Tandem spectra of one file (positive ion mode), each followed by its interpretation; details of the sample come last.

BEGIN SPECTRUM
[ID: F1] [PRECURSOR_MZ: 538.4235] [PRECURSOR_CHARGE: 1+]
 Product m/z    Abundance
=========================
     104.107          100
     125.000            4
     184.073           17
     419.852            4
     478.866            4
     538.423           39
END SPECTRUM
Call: Ion C28H61NO6P+, likely [M+H]+ of C28H60NO6P; structure open. Estimated probability 0.98. Observed at 31.6 min.
Peak formulas, by exact mass: 538.423: precursor; 184.073: C5H15NO4P+; 104.107: C5H14NO+

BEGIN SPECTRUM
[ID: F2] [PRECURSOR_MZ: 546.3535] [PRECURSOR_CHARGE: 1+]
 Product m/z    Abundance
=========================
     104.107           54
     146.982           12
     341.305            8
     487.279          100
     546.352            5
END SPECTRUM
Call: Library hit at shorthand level: LPC 18:0 | C26H54NO7P | [M+Na]+. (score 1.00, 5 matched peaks). Observed at 22.3 min.
Peak formulas, by exact mass: 546.352: precursor; 487.279: C23H45NaO7P+ (loss of C3H9N); 341.305: C21H41O3+; 146.982: C2H5NaO4P+; 104.107: C5H14NO+

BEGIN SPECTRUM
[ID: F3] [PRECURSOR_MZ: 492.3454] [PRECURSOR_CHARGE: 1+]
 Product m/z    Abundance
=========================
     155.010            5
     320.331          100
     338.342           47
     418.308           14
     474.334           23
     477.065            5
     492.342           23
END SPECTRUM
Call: The ion is C25H51NO6P+. Possibly formed in the source. Estimated probability 1.00. Observed at 25.3 min.
Peak formulas, by exact mass: 492.342: precursor; 474.334: C25H49NO5P+ (loss of H2O); 418.308: C22H45NO4P+ (loss of C3H6O2); 338.342: C22H44NO+; 320.331: C22H42N+; 155.010: C3H8O5P+

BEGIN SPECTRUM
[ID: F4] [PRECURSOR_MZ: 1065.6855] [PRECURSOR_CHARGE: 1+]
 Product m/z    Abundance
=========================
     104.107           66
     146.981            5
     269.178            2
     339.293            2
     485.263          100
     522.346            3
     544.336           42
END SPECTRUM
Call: The ion is C52H104N2NaO14P2+. Estimated probability 0.99. Observed at 18.3 min.
Peak formulas, by exact mass: 146.981: C2H5NaO4P+; 104.107: C5H14NO+

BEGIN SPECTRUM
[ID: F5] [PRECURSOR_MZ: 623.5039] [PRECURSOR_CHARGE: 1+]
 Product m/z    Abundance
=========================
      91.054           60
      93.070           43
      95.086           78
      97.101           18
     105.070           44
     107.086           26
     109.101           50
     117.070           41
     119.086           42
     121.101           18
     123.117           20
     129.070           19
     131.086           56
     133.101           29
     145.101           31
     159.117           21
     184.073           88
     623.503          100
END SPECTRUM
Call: Precursor ion composition C41H67O4+; no structure assigned. Observed at 38.3 min.
Peak formulas, by exact mass: 623.503: precursor; 184.073: C9H12O4+•; 159.117: C12H15+; 145.101: C11H13+; 133.101: C10H13+; 131.086: C10H11+; 129.070: C10H9+; 123.117: C9H15+; 121.101: C9H13+; 119.086: C9H11+; 117.070: C9H9+; 109.101: C8H13+; 107.086: C8H11+; 105.070: C8H9+; 97.101: C7H13+; 95.086: C7H11+; 93.070: C7H9+; 91.054: C7H7+

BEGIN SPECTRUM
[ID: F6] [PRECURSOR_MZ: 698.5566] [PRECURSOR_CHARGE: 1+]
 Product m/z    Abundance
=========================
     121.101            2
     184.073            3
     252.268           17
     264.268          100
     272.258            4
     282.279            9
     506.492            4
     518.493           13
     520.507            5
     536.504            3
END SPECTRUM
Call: Head-group and chain ions give hexosylceramide: HexCer 18:1;O2/16:1, C40H75NO8, [M+H]+. Observed at 35.9 min.
Peak formulas, by exact mass: 520.507: C34H66NO2+; 518.493: C34H64NO2+; 506.492: C33H64NO2+; 282.279: C18H36NO+; 264.268: C18H34N+; 252.268: C17H34N+

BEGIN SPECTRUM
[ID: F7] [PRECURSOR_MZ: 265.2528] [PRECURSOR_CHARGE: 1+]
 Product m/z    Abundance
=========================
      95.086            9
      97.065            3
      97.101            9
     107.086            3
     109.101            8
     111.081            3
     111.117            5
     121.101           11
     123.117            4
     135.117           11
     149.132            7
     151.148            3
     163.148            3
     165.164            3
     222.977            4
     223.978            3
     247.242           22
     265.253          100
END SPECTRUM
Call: The ion is C18H33O+. Estimated probability 1.00. Observed at 24.0 min.
Peak formulas, by exact mass: 265.253: precursor; 247.242: C18H31+ (loss of H2O); 165.164: C12H21+; 163.148: C12H19+; 151.148: C11H19+; 149.132: C11H17+; 135.117: C10H15+; 123.117: C9H15+; 121.101: C9H13+; 111.117: C8H15+; 111.081: C7H11O+; 109.101: C8H13+; 107.086: C8H11+; 97.101: C7H13+; 97.065: C6H9O+; 95.086: C7H11+

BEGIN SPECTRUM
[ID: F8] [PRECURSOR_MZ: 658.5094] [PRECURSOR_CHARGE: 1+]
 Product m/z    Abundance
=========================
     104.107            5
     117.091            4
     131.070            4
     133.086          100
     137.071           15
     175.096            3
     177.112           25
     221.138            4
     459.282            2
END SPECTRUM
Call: Ion C33H72NO11+, likely [M+NH4]+ of C33H68O11; structure open. Estimated probability 0.95. Observed at 18.1 min.
Peak formulas, by exact mass: 177.112: C8H17O4+; 133.086: C6H13O3+; 131.070: C6H11O3+
Ranked candidates for C33H68O11 [M+NH4]+: CC(C)CCCCCCCCCCOCCOCCOCCOCCOCCOCCOCCOCCOCCOCCO: 24%; C13-Alcohol-10-ethoxylate, CCCCCCCCCCCCCOCCOCCOCCOCCOCCOCCOCCOCCOCCOCCO: 20%; other: 56%

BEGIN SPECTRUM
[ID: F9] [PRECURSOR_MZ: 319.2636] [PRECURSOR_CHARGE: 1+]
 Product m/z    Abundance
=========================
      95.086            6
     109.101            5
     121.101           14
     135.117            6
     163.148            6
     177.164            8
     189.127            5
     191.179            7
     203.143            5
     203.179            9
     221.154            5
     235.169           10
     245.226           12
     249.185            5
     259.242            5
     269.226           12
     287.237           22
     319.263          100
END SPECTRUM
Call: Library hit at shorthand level: FA 20:4 methyl ester | C21H34O2 | [M+H]+. Observed at 29.6 min.
Peak formulas, by exact mass: 319.263: precursor; 287.237: C20H31O+ (loss of CH4O); 269.226: C20H29+ (loss of CH6O2); 259.242: C19H31+ (loss of C2H4O2); 249.185: C16H25O2+ (loss of C5H10); 245.226: C18H29+ (loss of C3H6O2); 235.169: C15H23O2+ (loss of C6H12); 221.154: C14H21O2+ (loss of C7H14); 203.179: C15H23+; 203.143: C14H19O+; 191.179: C14H23+; 189.127: C13H17O+; 177.164: C13H21+; 163.148: C12H19+; 135.117: C10H15+; 121.101: C9H13+; 109.101: C8H13+; 95.086: C7H11+

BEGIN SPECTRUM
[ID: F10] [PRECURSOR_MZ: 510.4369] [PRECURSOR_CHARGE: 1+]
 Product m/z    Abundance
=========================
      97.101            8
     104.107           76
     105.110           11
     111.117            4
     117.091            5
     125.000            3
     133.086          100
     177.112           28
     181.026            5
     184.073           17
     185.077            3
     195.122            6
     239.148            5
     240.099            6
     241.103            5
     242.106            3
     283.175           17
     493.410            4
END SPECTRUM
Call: The ion is C27H60NO7+. Estimated probability 0.95. Observed at 24.2 min.
Peak formulas, by exact mass: 493.410: C27H57O7+ (loss of NH3); 283.175: C12H27O7+; 239.148: C10H23O6+; 195.122: C8H19O5+; 117.091: C6H13O2+; 111.117: C8H15+; 97.101: C7H13+

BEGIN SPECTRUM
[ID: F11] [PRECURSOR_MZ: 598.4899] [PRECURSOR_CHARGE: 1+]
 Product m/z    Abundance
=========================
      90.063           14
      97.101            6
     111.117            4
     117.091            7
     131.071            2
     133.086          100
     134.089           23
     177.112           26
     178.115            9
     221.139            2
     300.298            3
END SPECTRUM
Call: Ion C31H68NO9+, likely [M+NH4]+ of C31H64O9; structure open. Estimated probability 0.96. Observed at 23.5 min.
Peak formulas, by exact mass: 117.091: C6H13O2+; 97.101: C7H13+
Ranked candidates for C31H64O9 [M+NH4]+: CCCCCCCCCCCCCCCOCCOCCOCCOCCOCCOCCOCCOCCO: 46%; CC(C)CCCC(C)CCCC(C)CCOCCOCCOCCOCCOCCOCCOCCOCCO: 5%; other: 49%

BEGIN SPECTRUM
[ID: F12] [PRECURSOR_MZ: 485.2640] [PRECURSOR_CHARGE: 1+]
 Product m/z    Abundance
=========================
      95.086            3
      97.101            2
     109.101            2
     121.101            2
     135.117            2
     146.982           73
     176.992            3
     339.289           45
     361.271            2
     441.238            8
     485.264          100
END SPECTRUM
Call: Best ion formula, uncertain: C23H43NaO7P+. Estimated probability 0.61. Observed at 18.2 min.
Peak formulas, by exact mass: 485.264: precursor; 441.238: C21H39NaO6P+ (loss of C2H4O); 339.289: C21H39O3+; 176.992: C3H7NaO5P+; 146.982: C2H5NaO4P+; 95.086: C7H11+

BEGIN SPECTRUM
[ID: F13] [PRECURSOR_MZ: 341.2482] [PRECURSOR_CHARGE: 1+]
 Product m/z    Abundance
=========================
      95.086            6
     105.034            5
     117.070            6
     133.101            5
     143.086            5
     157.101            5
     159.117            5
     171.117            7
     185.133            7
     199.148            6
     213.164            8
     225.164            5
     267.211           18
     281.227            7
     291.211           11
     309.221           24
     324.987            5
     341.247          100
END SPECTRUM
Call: Best ion formula, uncertain: C23H33O2+. Estimated probability 0.53. Observed at 19.5 min.
Peak formulas, by exact mass: 341.247: precursor; 309.221: C22H29O+ (loss of CH4O); 291.211: C22H27+ (loss of CH6O2); 281.227: C21H29+ (loss of C2H4O2); 267.211: C20H27+ (loss of C3H6O2); 225.164: C17H21+; 213.164: C16H21+; 199.148: C15H19+; 185.133: C14H17+; 171.117: C13H15+; 159.117: C12H15+; 157.101: C12H13+; 143.086: C11H11+; 133.101: C10H13+; 117.070: C9H9+; 105.034: C7H5O+; 95.086: C7H11+

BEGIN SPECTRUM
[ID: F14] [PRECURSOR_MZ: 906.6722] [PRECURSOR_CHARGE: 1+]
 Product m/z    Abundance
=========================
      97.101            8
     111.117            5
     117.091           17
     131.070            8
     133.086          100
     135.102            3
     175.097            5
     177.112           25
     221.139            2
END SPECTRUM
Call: Ion C45H96NO16+, likely [M+NH4]+ of C45H92O16; structure open. Estimated probability 0.96. Observed at 21.5 min.
Peak formulas, by exact mass: 177.112: C8H17O4+; 175.097: C8H15O4+; 133.086: C6H13O3+; 131.070: C6H11O3+; 117.091: C6H13O2+; 111.117: C8H15+; 97.101: C7H13+
Ranked candidates for C45H92O16 [M+NH4]+: CCCCCCCCCCCCCCCOCCOCCOCCOCCOCCOCCOCCOCCOCCOCCOCCOCCOCCOCCOCCO: 48%; other: 52%

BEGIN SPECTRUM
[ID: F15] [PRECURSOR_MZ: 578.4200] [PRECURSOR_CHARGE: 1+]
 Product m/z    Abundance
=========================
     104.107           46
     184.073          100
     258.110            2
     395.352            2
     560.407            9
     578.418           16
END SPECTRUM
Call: LPC 22:1, C30H60NO7P, [M+H]+; lysophosphatidylcholine by its class-specific fragments. Observed at 27.6 min.
Peak formulas, by exact mass: 578.418: precursor; 560.407: C30H59NO6P+ (loss of H2O); 184.073: C5H15NO4P+; 104.107: C5H14NO+

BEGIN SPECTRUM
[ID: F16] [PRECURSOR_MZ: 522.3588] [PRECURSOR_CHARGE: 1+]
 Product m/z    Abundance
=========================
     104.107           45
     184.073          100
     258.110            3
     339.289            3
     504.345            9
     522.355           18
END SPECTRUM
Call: The ion is C26H53NO7P+. Estimated probability 1.00. Observed at 20.1 min.
Peak formulas, by exact mass: 522.355: precursor; 504.345: C26H51NO6P+ (loss of H2O); 184.073: C5H15NO4P+; 104.107: C5H14NO+

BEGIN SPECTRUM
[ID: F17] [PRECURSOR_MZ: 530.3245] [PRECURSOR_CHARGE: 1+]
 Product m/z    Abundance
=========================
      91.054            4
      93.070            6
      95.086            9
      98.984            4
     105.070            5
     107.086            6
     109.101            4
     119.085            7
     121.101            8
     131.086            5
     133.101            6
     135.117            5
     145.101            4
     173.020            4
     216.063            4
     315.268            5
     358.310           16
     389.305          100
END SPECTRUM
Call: Level 3: LPE 22:4 | C27H48NO7P | [M+H]+. Observed at 18.8 min.
Peak formulas, by exact mass: 389.305: C25H41O3+; 358.310: C24H40NO+; 315.268: C22H35O+; 173.020: C3H10O6P+; 145.101: C11H13+; 135.117: C10H15+; 133.101: C10H13+; 131.086: C10H11+; 121.101: C9H13+; 119.085: C9H11+; 109.101: C8H13+; 107.086: C8H11+; 105.070: C8H9+; 98.984: H4O4P+; 95.086: C7H11+; 93.070: C7H9+; 91.054: C7H7+

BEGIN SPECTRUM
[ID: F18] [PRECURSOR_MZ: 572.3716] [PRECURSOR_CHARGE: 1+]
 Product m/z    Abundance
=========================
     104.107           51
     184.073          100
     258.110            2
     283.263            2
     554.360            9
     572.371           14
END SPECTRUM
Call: lysophosphatidylcholine; LPC 22:4; C30H54NO7P; [M+H]+. Observed at 18.4 min.
Peak formulas, by exact mass: 572.371: precursor; 554.360: C30H53NO6P+ (loss of H2O); 184.073: C5H15NO4P+; 104.107: C5H14NO+

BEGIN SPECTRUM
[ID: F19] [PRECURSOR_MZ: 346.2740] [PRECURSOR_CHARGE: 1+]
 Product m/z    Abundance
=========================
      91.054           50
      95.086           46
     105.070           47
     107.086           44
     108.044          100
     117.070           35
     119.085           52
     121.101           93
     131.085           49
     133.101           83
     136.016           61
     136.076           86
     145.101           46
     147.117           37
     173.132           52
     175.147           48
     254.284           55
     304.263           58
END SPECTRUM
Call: The ion is C22H36NO2+. Estimated probability 0.99. Observed at 20.4 min.
Peak formulas, by exact mass: 304.263: C20H34NO+ (loss of C2H2O); 173.132: C13H17+; 147.117: C11H15+; 145.101: C11H13+; 136.076: C8H10NO+; 133.101: C10H13+; 131.085: C10H11+; 121.101: C9H13+; 119.085: C9H11+; 117.070: C9H9+; 108.044: C6H6NO+; 107.086: C8H11+; 105.070: C8H9+; 95.086: C7H11+; 91.054: C7H7+
Ranked candidates for C22H35NO2 [M+H]+: N-(4-acetylphenyl)tetradecanamide, CCCCCCCCCCCCCC(=O)Nc1ccc(C(C)=O)cc1: 6%; other: 94%

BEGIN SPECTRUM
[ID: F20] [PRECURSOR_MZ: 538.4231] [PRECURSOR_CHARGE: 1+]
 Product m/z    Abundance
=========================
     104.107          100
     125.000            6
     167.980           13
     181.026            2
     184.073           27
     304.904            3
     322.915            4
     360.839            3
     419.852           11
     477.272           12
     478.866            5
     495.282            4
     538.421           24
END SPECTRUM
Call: Ion C28H61NO6P+, likely [M+H]+ of C28H60NO6P; structure open. Estimated probability 0.97. Observed at 30.6 min.
Peak formulas, by exact mass: 538.421: precursor; 184.073: C5H15NO4P+; 125.000: C2H6O4P+; 104.107: C5H14NO+

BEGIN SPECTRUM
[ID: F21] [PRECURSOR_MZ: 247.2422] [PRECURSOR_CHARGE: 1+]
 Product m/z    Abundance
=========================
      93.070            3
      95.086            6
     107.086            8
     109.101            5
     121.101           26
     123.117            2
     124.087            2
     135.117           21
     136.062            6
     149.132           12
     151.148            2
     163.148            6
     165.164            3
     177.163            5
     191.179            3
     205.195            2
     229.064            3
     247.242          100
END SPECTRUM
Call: The ion is C18H31+. Estimated probability 1.00. Observed at 24.0 min.
Peak formulas, by exact mass: 247.242: precursor; 205.195: C15H25+ (loss of C3H6); 191.179: C14H23+ (loss of C4H8); 177.163: C13H21+ (loss of C5H10); 165.164: C12H21+ (loss of C6H10); 163.148: C12H19+ (loss of C6H12); 151.148: C11H19+ (loss of C7H12); 149.132: C11H17+ (loss of C7H14); 135.117: C10H15+; 123.117: C9H15+; 121.101: C9H13+; 109.101: C8H13+; 107.086: C8H11+; 95.086: C7H11+; 93.070: C7H9+

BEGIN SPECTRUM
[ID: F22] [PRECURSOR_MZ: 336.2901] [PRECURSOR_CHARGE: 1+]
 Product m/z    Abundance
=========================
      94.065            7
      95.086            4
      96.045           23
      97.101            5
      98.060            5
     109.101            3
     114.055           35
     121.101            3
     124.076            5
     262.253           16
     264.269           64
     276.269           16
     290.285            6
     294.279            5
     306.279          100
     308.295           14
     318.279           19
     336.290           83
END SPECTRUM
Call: The ion is C21H38NO2+. Estimated probability 0.96. Observed at 22.8 min.
Peak formulas, by exact mass: 336.290: precursor; 318.279: C21H36NO+ (loss of H2O); 308.295: C20H38NO+ (loss of CO); 306.279: C20H36NO+ (loss of CH2O); 294.279: C19H36NO+ (loss of C2H2O); 290.285: C20H36N+ (loss of CH2O2); 276.269: C19H34N+ (loss of C2H4O2); 264.269: C18H34N+ (loss of C3H4O2); 262.253: C18H32N+ (loss of C3H6O2); 124.076: C7H10NO+; 114.055: C5H8NO2+; 98.060: C5H8NO+; 97.101: C7H13+; 96.045: C5H6NO+; 95.086: C7H11+; 94.065: C6H8N+

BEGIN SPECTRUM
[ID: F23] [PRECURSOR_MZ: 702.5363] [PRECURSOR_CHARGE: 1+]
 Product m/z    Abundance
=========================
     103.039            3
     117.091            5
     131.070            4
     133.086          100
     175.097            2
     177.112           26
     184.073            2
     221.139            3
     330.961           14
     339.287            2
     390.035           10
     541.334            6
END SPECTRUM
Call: Ion C35H76NO12+, likely [M+NH4]+ of C35H72O12; structure open. Estimated probability 0.95. Observed at 17.8 min.
Peak formulas, by exact mass: 177.112: C8H17O4+; 133.086: C6H13O3+; 117.091: C6H13O2+
Ranked candidates for C35H72O12 [M+NH4]+: CCCCCCCCCCCCCOCCOCCOCCOCCOCCOCCOCCOCCOCCOCCOCCO: 15%; CC(C)CCCCCCCCCCOCCOCCOCCOCCOCCOCCOCCOCCOCCOCCOCCO: 11%; other: 74%

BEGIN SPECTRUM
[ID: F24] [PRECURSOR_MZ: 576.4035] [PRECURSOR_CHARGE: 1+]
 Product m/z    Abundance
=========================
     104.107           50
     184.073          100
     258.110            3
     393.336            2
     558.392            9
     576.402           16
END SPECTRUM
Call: [M+H]+ of LPC 22:2, C30H58NO7P (rule-based lipid annotation). Observed at 24.1 min.
Peak formulas, by exact mass: 576.402: precursor; 558.392: C30H57NO6P+ (loss of H2O); 184.073: C5H15NO4P+; 104.107: C5H14NO+

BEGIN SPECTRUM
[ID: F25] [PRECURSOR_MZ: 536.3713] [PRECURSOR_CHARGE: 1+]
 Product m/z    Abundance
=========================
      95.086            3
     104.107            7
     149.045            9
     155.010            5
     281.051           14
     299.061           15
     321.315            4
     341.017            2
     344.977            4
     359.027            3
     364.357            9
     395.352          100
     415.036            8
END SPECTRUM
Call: Level 3: LPE 22:1 | C27H54NO7P | [M+H]+. Observed at 28.1 min.
Peak formulas, by exact mass: 395.352: C25H47O3+; 364.357: C24H46NO+; 321.315: C22H41O+; 155.010: C3H8O5P+

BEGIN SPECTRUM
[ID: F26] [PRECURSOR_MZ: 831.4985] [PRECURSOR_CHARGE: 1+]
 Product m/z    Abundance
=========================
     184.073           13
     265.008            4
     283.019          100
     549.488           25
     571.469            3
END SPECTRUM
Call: Ion C41H77NaO13P+, likely [M+Na]+ of C41H77O13P; structure open. Estimated probability 0.99. Observed at 38.1 min.
Peak formulas, by exact mass: 283.019: C6H13NaO9P+; 184.073: C9H12O4+•

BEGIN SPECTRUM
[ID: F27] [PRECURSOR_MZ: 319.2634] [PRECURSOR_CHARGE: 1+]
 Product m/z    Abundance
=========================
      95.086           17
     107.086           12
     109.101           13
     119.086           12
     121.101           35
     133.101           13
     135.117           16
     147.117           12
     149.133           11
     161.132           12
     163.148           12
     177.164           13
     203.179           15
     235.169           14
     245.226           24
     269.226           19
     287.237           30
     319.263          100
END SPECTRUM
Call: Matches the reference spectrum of FA 20:4 methyl ester: C21H34O2, ion [M+H]+. Observed at 30.8 min.
Peak formulas, by exact mass: 319.263: precursor; 287.237: C20H31O+ (loss of CH4O); 269.226: C20H29+ (loss of CH6O2); 245.226: C18H29+ (loss of C3H6O2); 235.169: C15H23O2+ (loss of C6H12); 203.179: C15H23+; 177.164: C13H21+; 163.148: C12H19+; 161.132: C12H17+; 149.133: C11H17+; 147.117: C11H15+; 135.117: C10H15+; 133.101: C10H13+; 121.101: C9H13+; 119.086: C9H11+; 109.101: C8H13+; 107.086: C8H11+; 95.086: C7H11+

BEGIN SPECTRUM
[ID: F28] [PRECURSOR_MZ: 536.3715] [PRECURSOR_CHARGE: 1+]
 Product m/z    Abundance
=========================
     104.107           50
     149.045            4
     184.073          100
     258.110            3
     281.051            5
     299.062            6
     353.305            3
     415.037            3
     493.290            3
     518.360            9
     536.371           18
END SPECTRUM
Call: Fragments are those of a lysophosphatidylcholine. Mass fits LPC 19:1, C27H54NO7P, as [M+H]+. Observed at 20.5 min.
Peak formulas, by exact mass: 536.371: precursor; 518.360: C27H53NO6P+ (loss of H2O); 184.073: C5H15NO4P+; 104.107: C5H14NO+

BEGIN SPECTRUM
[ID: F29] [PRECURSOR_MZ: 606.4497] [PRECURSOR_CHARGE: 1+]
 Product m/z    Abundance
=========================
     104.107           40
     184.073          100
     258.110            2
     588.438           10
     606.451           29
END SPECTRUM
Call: Fragments are those of a lysophosphatidylcholine. Mass fits LPC 24:1, C32H64NO7P, as [M+H]+. Observed at 34.5 min.
Peak formulas, by exact mass: 606.451: precursor; 588.438: C32H63NO6P+ (loss of H2O); 184.073: C5H15NO4P+; 104.107: C5H14NO+

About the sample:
Species: Homo sapiens
Acquired on: LTQ Orbitrap Velos
Time: 36 h
Extract: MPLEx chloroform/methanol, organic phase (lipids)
Material: cultured lung cells, lipid extract
Strain: Calu-3
Method: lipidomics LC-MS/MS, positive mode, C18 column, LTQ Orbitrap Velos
Treatment: mock infection
Dataset: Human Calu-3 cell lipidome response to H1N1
